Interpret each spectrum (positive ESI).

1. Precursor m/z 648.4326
57.070: 52 C4H9+
71.086: 113 C5H11+
85.102: 144 C6H13+
87.044: 512 C4H7O2+
89.060: 174 C4H9O2+
92.056: 52
103.039: 999 C4H7O3+
121.065: 94 C8H9O+
131.071: 133 C6H11O3+
133.086: 94 C6H13O3+
137.094: 52
147.066: 87 C6H11O4+
147.081: 54 C10H11O+
165.092: 77 C10H13O2+
179.149: 50
247.206: 161 C17H27O+
291.233: 128 C19H31O2+
641.454: 49
-> Ion C33H62NO11+, likely [M+NH4]+ of C33H58O11; structure open. Estimated probability 0.97. Retention time: 5.8 min.
Structure candidates for C33H58O11 [M+NH4]+, most likely first: CCCCCCCCCc1ccc(OCCOCCOCCOCCOCCOCCOCCOCCOCC(=O)O)cc1 (in silico), p=0.11; CCC(C)CCC(CC)c1ccc(OCCOCCOCCOCCOCCOCCOCCOCCOCC(=O)O)cc1, p=0.05; other, p=0.84

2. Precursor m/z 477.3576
140.069: 80
152.108: 50
165.091: 999 C10H13O2+
166.095: 141
341.207: 111
-> Ion C29H49O5+, likely [M+H]+ of C29H48O5; structure open. Estimated probability 0.93. Retention time: 5.9 min.
Structure candidates for C29H48O5 [M+H]+, most likely first: Cc1c(C)c2c(c(C)c1O)CCC(C)(CCCC(C)CCCC(C)(O)CCCC(C)C(=O)O)O2 (in silico), p=0.15; CC1=C(C)C(=O)C(CCC(C)(O)CCCC(C)CCCC(C)CCCC(C)C(=O)O)=C(C)C1=O, p=0.07; other, p=0.78

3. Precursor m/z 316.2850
57.070: 458 C4H9+
67.055: 204 C5H7+
69.070: 336 C5H9+
71.086: 461 C5H11+
81.070: 486 C6H9+
83.086: 422 C6H11+
95.086: 289 C7H11+
97.101: 445 C7H13+
107.086: 168 C8H11+
109.101: 238 C8H13+
111.117: 239 C8H15+
123.117: 300 C9H15+ loss of C9H23NO3
141.128: 471
245.227: 284 C18H29+ loss of H9NO3
263.237: 318 C18H31O+ loss of 2 H2O + NH3
281.248: 193 C18H33O2+ loss of H2O + NH3
299.258: 999 C18H35O3+ loss of NH3
300.262: 239
-> Level 3: related to the [M+NH4]+ ion of Nephromopsic acid, CCCCCCCCCCCCCC1OC(=O)C(C)C1C(=O)O, with -CO (-27.9949 Da). (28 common, 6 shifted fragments) Ion C18H38NO3+, neutral C18H34O3. The formula is firmer than the structure. Retention time: 6.1 min.

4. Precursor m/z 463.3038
81.070: 72 C6H9+
95.086: 67 C7H11+
97.102: 44 C7H13+
105.925: 41
137.067: 49
165.091: 999 C10H13O2+
166.095: 116
276.738: 45
301.251: 42 C19H34NaO+ loss of C6H10O5
380.296: 68
390.814: 43
403.282: 70 C23H40NaO4+ loss of C2H4O2
463.304: 335 C25H44NaO6+ (precursor)
-> Ion C25H44NaO6+, likely [M+Na]+ of C25H44O6; structure open. Another ion of the same compound would help confirm this. Estimated probability 0.91. Retention time: 6.2 min.

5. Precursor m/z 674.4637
55.055: 370 C4H7+
83.049: 999 C5H7O+
84.053: 88
119.086: 112 C9H11+
121.102: 79 C9H13+
157.101: 133 C12H13+
171.117: 80 C13H15+
173.132: 80 C13H17+
183.117: 135 C14H15+
185.133: 83 C14H17+
197.133: 164 C15H17+
200.953: 118
201.128: 153 C14H17O+
211.149: 282 C16H19+
301.373: 85
407.331: 98 C29H43O+
419.333: 78 C30H43O+
437.341: 84 C30H45O2+
-> Ion C39H64NO8+, likely [M+NH4]+ of C39H60O8; structure open. Estimated probability 0.95. Retention time: 6.4 min.
Structure candidates for C39H60O8 [M+NH4]+, most likely first: CC=CC(=O)OCC12C(O)CC3(C)C(=CCC4C5(C)CCC(O)C(C)(COC(=O)C(C)=CC)C5CCC43C)C1CC(C)(C)C(O)C2O, p=0.06; CC=C(C)C(=O)OC1C(O)C(C)(C)CC2C3=CCC4C5(C)CCC(O)C(C)(C)C5CCC4(C)C3(C)CC(OC(C)=O)C21COC(C)=O, p=0.05; CC=C(C)C(=O)OC1C(OC(C)=O)C2(CO)C(OC(C)=O)CC3(C)C(=CCC4C5(C)CCC(O)C(C)(C)C5CCC43C)C2CC1(C)C (in silico), p=0.05; CC=C(C)C(=O)OC1C(OC(=O)C(C)=CC)C2(CO)C(CC1(C)C)C1=CCC3C4(C)CCC(O)C(C)C4CCC3(C)C1(C)C(O)C2O, p=0.03; other, p=0.81

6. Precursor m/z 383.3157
55.055: 212 C4H7+
67.055: 733 C5H7+
69.070: 230 C5H9+
79.055: 274 C6H7+
81.070: 999 C6H9+
83.086: 261 C6H11+
93.070: 494 C7H9+
95.086: 994 C7H11+
97.101: 182 C7H13+
107.086: 370 C8H11+
109.102: 388 C8H13+
121.102: 646 C9H13+
123.117: 213 C9H15+
133.102: 208 C10H13+
135.117: 475 C10H15+
149.133: 226 C11H17+
287.274: 159
305.284: 162
-> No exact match. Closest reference: Avocadyne Acetate, C#CCCCCCCCCCCCC(O)CC(O)COC(C)=O ([M+H]+ 327.2530), shifted by +56.0626 (+C4H8). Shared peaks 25, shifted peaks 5. That gives C23H42O4 ([M+H]+). Suggests C4H8 more (longer chain). Treat the relationship as a lead only. Retention time: 6.6 min.

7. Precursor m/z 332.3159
57.070: 285 C4H9+
69.070: 344 C5H9+
71.086: 190 C5H11+
81.070: 384 C6H9+
83.086: 392 C6H11+
95.086: 368 C7H11+
97.065: 186 C6H9O+
97.101: 323 C7H13+
107.086: 245 C8H11+
109.101: 205 C8H13+
111.117: 227 C8H15+
121.101: 286 C9H13+
135.117: 449 C10H15+ loss of C9H27NO3
149.133: 349 C11H17+ loss of C8H25NO3
247.243: 824 C18H31+ loss of CH11NO3
265.253: 999 C18H33O+ loss of CH9NO2
297.279: 724 C19H37O2+ loss of H2O + NH3
298.283: 220
-> Ion formula C19H42NO3+; adduct and structure open. Class: Fatty Acyls. Estimated probability 0.98. Retention time: 6.7 min.

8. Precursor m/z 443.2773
67.055: 283 C5H7+
69.070: 186 C5H9+
79.054: 125 C6H7+
81.034: 166 C5H5O+
81.070: 355 C6H9+
83.011: 140 C2H4NaO2+
83.086: 164 C6H11+
93.070: 179 C7H9+
95.049: 141 C6H7O+
95.086: 424 C7H11+
109.101: 244 C8H13+
121.102: 248 C9H13+
135.117: 233 C10H15+
165.091: 431 C10H13O2+
305.284: 110 C21H37O+ loss of C4H3NaO4
377.243: 420
383.257: 221 C23H36NaO3+ loss of C2H4O2
443.277: 999 C25H40NaO5+ (precursor)
-> Ion C25H40NaO5+, likely [M+Na]+ of C25H40O5; structure open. Estimated probability 0.97. Retention time: 6.9 min.

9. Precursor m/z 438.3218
67.055: 393 C5H7+
69.070: 165 C5H9+
79.054: 158 C6H7+
81.034: 942 C5H5O+
81.070: 428 C6H9+
93.070: 164 C7H9+
95.049: 999 C6H7O+
95.086: 340 C7H11+
105.070: 122 C8H9+
107.049: 330 C7H7O+
107.086: 127 C8H11+
109.101: 206 C8H13+
121.101: 297 C9H13+
135.117: 175 C10H15+
205.159: 128 C14H21O+
219.211: 145 C16H27+
301.253: 477 C21H33O+ loss of C4H11NO4
302.256: 130
-> Ion formula C25H44NO5+; adduct and structure open. Estimated probability 0.95. Retention time: 6.9 min.

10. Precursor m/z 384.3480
55.055: 212 C4H7+
57.070: 358 C4H9+
69.070: 579 C5H9+
71.086: 250 C5H11+
81.070: 455 C6H9+
83.086: 526 C6H11+
95.086: 365 C7H11+
97.101: 410 C7H13+
107.086: 182 C8H11+
109.101: 218 C8H13+
111.117: 188 C8H15+
121.102: 175 C9H13+
135.117: 243 C10H15+
303.305: 202 C22H39+ loss of CH7NO3
321.316: 386 C22H41O+ loss of CH5NO2
338.342: 999 C22H44NO+ loss of CH2O2
339.346: 357
345.237: 350
-> Ion C23H46NO3+, likely [M+H]+ of C23H45NO3; structure open. Estimated probability 0.96. Retention time: 7.0 min.

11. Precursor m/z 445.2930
69.070: 30 C5H9+
79.055: 19 C6H7+
81.034: 51 C5H5O+
81.070: 22 C6H9+
83.011: 95 C2H4NaO2+
93.070: 24 C7H9+
95.086: 30 C7H11+
97.101: 17 C7H13+
109.102: 18 C8H13+
119.086: 31 C9H11+
131.086: 19 C10H11+
133.102: 19 C10H13+
135.117: 19 C10H15+
145.101: 23 C11H13+
165.091: 19 C10H13O2+
385.272: 157 C23H38NaO3+ loss of C2H4O2
386.275: 53
445.293: 999 C25H42NaO5+ (precursor)
-> Ion C25H42NaO5+, likely [M+Na]+ of C25H42O5; structure open. Estimated probability 0.96. Retention time: 7.1 min.
Structure candidates for C25H42O5 [M+Na]+, most likely first: CCCCCC=CCC=CCCCCCCCC(=O)CC(COC(C)=O)OC(C)=O, p=0.06; CCCCCCCC=CCCCCCCCC=C1CC(CO)(COC(C)=O)OC1=O, p=0.05; other, p=0.89

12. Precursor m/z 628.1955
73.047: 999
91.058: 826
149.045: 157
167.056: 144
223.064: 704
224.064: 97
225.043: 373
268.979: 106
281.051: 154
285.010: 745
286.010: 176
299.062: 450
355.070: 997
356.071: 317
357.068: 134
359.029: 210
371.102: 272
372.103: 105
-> No annotation. Retention time: 7.3 min.

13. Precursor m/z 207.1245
59.061: 107 C2H7N2+ loss of C8H8N2O
83.061: 230 C4H7N2+ loss of C6H8N2O
107.061: 145 C6H7N2+ loss of C4H8N2O
112.087: 66 C5H10N3+ loss of C5H5NO
124.087: 390 C6H10N3+ loss of C4H5NO
137.083: 117 C6H9N4+ loss of C4H6O
140.069: 108 C5H8N4O+•
148.088: 304 C8H10N3+ loss of C2H5NO
149.071: 67 C8H9N2O+ loss of C2H6N2
150.103: 100 C8H12N3+ loss of C2H3NO
165.114: 999 C8H13N4+ loss of C2H2O
166.098: 215 C8H12N3O+ loss of C2H3N
166.117: 93
167.082: 100
179.093: 68 C8H11N4O+ loss of C2H4
189.114: 67 C10H13N4+ loss of H2O
190.098: 160 C10H12N3O+ loss of NH3
207.124: 305 C10H15N4O+ (precursor)
-> Ion formula C10H15N4O+; adduct and structure open. Estimated probability 0.99. Retention time: 8.3 min.

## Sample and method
Species: Homo sapiens
MS platform: Q Exactive
Material form: aqueous
Extract: methanol-water (1:1)
Material: feces
Treatment: omnivore diet
Method: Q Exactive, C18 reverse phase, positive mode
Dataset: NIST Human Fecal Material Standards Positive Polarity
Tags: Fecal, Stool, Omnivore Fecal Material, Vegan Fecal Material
